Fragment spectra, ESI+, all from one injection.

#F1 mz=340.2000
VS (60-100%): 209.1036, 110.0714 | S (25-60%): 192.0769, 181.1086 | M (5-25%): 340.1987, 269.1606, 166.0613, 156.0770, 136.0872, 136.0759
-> Likely formula C15H25N5O4 ([M+H]+, ion C15H26N5O4+). Class: Polypeptides. RT 0.5 min.
Ranked candidates for C15H25N5O4 [M+H]+: CCC(C)C(NC(=O)C(Cc1cnc[nH]1)NC(=O)C(C)N)C(=O)O 0.14 | CC(C)CC(NC(=O)C(Cc1cnc[nH]1)NC(=O)C(C)N)C(=O)O 0.13 | none of these 0.73
Peaks: 110.0714: C5H8N3+ | 136.0759: C8H10NO+ | 136.0872: C7H10N3+ | 156.0770: C6H10N3O2+ | 166.0613: C7H8N3O2+ | 181.1086: C8H13N4O+ | 192.0769: C9H10N3O2+ | 209.1036: C9H13N4O2+ | 269.1606: C12H21N4O3+ loss of C3H5NO | 340.1987: C15H26N5O4+ (precursor)

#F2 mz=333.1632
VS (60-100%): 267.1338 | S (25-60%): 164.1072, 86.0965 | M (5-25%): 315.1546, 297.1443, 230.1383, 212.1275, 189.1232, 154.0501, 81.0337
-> Composition C14H25N2O7+; not identified further. Class: Carboxylic acids and derivatives. RT 0.5 min.
Peaks: 81.0337: C5H5O+ | 86.0965: C5H12N+ | 154.0501: C7H8NO3+ | 164.1072: C10H14NO+ | 189.1232: C8H17N2O3+ | 212.1275: C11H18NO3+ | 230.1383: C11H20NO4+ | 267.1338: C13H19N2O4+ loss of CH6O3 | 297.1443: C14H21N2O5+ loss of 2 H2O | 315.1546: C14H23N2O6+ loss of H2O

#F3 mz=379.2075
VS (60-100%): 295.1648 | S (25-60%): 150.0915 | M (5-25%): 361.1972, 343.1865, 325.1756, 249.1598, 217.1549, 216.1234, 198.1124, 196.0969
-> Likely formula C16H30N2O8 ([M+H]+, ion C16H31N2O8+). Class: Carboxylic acids and derivatives. RT 0.5 min.
Ranked candidates for C16H30N2O8 [M+H]+: CC(C)C(NC(=O)C(NCC(=O)C(O)C(O)C(O)CO)C(C)C)C(=O)O (in silico) 0.15 | CC(C)C(NC(=O)C(NCC1(O)OCC(O)C(O)C1O)C(C)C)C(=O)O (in silico) 0.04 | none of these 0.81
Peaks: 150.0915: C9H12NO+ | 196.0969: C10H14NO3+ | 198.1124: C10H16NO3+ | 216.1234: C10H18NO4+ | 217.1549: C10H21N2O3+ | 249.1598: C14H21N2O2+ | 295.1648: C15H23N2O4+ loss of CH8O4 | 325.1756: C16H25N2O5+ loss of 3 H2O | 343.1865: C16H27N2O6+ loss of 2 H2O | 361.1972: C16H29N2O7+ loss of H2O

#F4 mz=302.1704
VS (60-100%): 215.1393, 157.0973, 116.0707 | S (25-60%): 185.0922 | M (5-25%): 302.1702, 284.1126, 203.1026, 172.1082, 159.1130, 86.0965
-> Likely formula C13H23N3O5 ([M+H]+, ion C13H24N3O5+). Class: Carboxylic acids and derivatives. RT 0.5 min.
Ranked candidates for C13H23N3O5 [M+H]+: Ser-Pro-Val, CC(C)C(NC(=O)C1CCCN1C(=O)C(N)CO)C(=O)O 0.18 | Val-Ser-Pro, CC(C)C(N)C(=O)NC(CO)C(=O)N1CCCC1C(=O)O 0.04 | none of these 0.78
Peaks: 86.0965: C5H12N+ | 116.0707: C5H10NO2+ | 157.0973: C7H13N2O2+ | 159.1130: C7H15N2O2+ | 172.1082: C7H14N3O2+ | 185.0922: C8H13N2O3+ | 203.1026: C8H15N2O4+ loss of C5H9NO | 215.1393: C10H19N2O3+ loss of C3H5NO2 | 302.1702: C13H24N3O5+ (precursor)

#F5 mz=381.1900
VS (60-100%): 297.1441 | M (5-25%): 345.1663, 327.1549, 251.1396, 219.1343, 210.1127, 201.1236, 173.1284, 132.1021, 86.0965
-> Likely formula C15H28N2O9 ([M+H]+, ion C15H29N2O9+). Class: Carboxylic acids and derivatives. RT 0.7 min.
Peaks: 86.0965: C5H12N+ | 132.1021: C6H14NO2+ | 173.1284: C8H17N2O2+ | 201.1236: C9H17N2O3+ | 219.1343: C9H19N2O4+ | 251.1396: C13H19N2O3+ | 297.1441: C14H21N2O5+ loss of CH8O4 | 327.1549: C15H23N2O6+ loss of 3 H2O | 345.1663: C15H25N2O7+ loss of 2 H2O

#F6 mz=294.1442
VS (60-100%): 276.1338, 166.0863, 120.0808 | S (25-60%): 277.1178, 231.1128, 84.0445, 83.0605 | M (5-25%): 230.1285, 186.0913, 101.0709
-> Composition C14H20N3O4+; not identified further. Class: Carboxylic acids and derivatives. RT 1.0 min.
Peaks: 83.0605: C4H7N2+ | 84.0445: C4H6NO+ | 101.0709: C4H9N2O+ | 120.0808: C8H10N+ | 166.0863: C9H12NO2+ | 186.0913: C12H12NO+ | 230.1285: C13H16N3O+ loss of CH2O2 + H2O | 231.1128: C13H15N2O2+ loss of CH5NO2 | 276.1338: C14H18N3O3+ loss of H2O | 277.1178: C14H17N2O4+ loss of NH3

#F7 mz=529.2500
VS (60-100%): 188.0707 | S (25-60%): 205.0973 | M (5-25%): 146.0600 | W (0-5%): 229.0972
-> Level 4: C32H33FN2O4 | [M+H]+. RT 1.2 min.
Peaks: 146.0600: C9H8NO+

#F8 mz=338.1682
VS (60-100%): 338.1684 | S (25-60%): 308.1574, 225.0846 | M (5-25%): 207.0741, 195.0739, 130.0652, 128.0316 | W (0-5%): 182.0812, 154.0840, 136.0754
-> Likely formula C14H25N3O5 ([M+Na]+, ion C14H25N3NaO5+). RT 1.5 min.
Peaks: 128.0316: C3H7NNaO3+ | 130.0652: C9H8N+ | 136.0754: C8H10NO+ | 154.0840: C6H13NNaO2+ | 182.0812: C9H12NO3+ | 195.0739: C7H12N2NaO3+ | 207.0741: C8H12N2NaO3+ | 225.0846: C8H14N2NaO4+ | 308.1574: C13H23N3NaO4+ loss of CH2O | 338.1684: C14H25N3NaO5+ (precursor)

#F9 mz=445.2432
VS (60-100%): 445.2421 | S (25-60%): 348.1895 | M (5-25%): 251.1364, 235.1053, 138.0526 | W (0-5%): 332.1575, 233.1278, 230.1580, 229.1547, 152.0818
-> Likely formula C21H34N4O5 ([M+Na]+, ion C21H34N4NaO5+). Class: Polypeptides. RT 1.7 min.
Ranked candidates for C21H34N4O5 [M+Na]+: CC(C)CC(N)C(=O)N1CCCC1C(=O)N1CCCC1C(=O)N1CCCC1C(=O)O (in silico) 0.09 | CCC(C)C(N)C(=O)N1CCCC1C(=O)N1CCCC1C(=O)N1CCCC1C(=O)O (in silico) 0.06 | none of these 0.85
Peaks: 138.0526: C5H9NNaO2+ | 152.0818: C7H10N3O+ | 332.1575: C15H23N3NaO4+ | 445.2421: C21H34N4NaO5+ (precursor)

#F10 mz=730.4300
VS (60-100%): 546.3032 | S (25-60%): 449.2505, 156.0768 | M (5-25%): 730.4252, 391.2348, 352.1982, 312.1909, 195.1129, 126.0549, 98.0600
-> Likely formula C35H55N9O8 ([M+H]+, ion C35H56N9O8+). Class: Polypeptides. RT 1.8 min.
Ranked candidates for C35H55N9O8 [M+H]+: CCC(C)C(NC(=O)C(C)N)C(=O)N1CCCC1C(=O)N1CCCC1C(=O)N1CCCC1C(=O)NC(C(=O)NC(Cc1cnc[nH]1)C(=O)O)C(C)C (in silico) 0.13 | none of these 0.87
Peaks: 98.0600: C5H8NO+ | 126.0549: C6H8NO2+ | 156.0768: C6H10N3O2+ | 195.1129: C10H15N2O2+ | 730.4252: C35H56N9O8+ (precursor)

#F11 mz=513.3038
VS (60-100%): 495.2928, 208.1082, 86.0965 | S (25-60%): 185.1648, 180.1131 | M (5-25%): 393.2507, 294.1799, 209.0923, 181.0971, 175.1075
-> Likely formula C23H40N6O7 ([M+H]+, ion C23H41N6O7+). Class: Polypeptides. RT 1.8 min.
Ranked candidates for C23H40N6O7 [M+H]+: CC(C)CC(NC(=O)C1CCCN1C(=O)C(N)CCC(N)=O)C(=O)NC(C(=O)NCC(=O)O)C(C)C (in silico) 0.10 | none of these 0.90
Peaks: 86.0965: C5H12N+ | 175.1075: C7H15N2O3+ | 180.1131: C9H14N3O+ | 181.0971: C9H13N2O2+ | 185.1648: C10H21N2O+ | 208.1082: C10H14N3O2+ | 209.0923: C10H13N2O3+ | 393.2507: C20H33N4O4+ | 495.2928: C23H39N6O6+ loss of H2O

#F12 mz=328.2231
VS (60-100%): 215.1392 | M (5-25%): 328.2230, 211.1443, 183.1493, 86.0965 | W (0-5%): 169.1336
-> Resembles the [M+H]+ spectrum of diprotin A (CCC(C)C(N)C(=O)N1CCCC1C(=O)NC(C(=O)O)C(C)CC, m/z 342.2387); the precursor differs by -CH2. Ion C16H30N3O4+, neutral C16H29N3O4. The scaffold is a hypothesis. RT 2.0 min.
Peaks: 86.0965: C5H12N+ | 169.1336: C9H17N2O+ | 183.1493: C10H19N2O+ | 211.1443: C11H19N2O2+ | 215.1392: C10H19N2O3+ | 328.2230: C16H30N3O4+ (precursor)

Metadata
Source: Zea mays, Bacillus subtilis
MS platform: Q-Exactive
Study design: Time-course metabolomics of sprouting corn seeds, roots and sprouts, comparing uninoculated controls with seeds treated with Bacillus subtilis (SRF) and a wild-type Bacillus strain (WT). The design samples four time points across plant tissues.
Preparation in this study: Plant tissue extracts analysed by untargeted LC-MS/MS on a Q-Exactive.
Time: time point T2
Material: seed
Title: Corn Time Laps II
